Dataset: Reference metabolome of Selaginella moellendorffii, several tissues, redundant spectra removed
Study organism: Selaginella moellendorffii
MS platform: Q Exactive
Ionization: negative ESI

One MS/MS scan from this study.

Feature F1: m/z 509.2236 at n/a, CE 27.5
59.0138|29 [C2H3O2-] 71.0137|18 [C3H3O2-] 72.9929|5 [C2HO3-] 73.0293|7 [C3H5O2-] 75.0086|22 [C2H3O3-] 85.0294|33 [C4H5O2-] 87.0084|9 [C3H3O3-] 89.0241|2 [C3H5O3-] 99.0085|8 [C4H3O3-] 101.0243|10 [C4H5O3-] 113.0243|32 [C5H5O3-] 179.0712|6 [C10H11O3-] 224.0683|3 509.2242|100 [C22H37O13- (precursor)]
What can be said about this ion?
Likely formula C22H38O13 ([M-H]-, ion C22H37O13-). (p = 0.94)
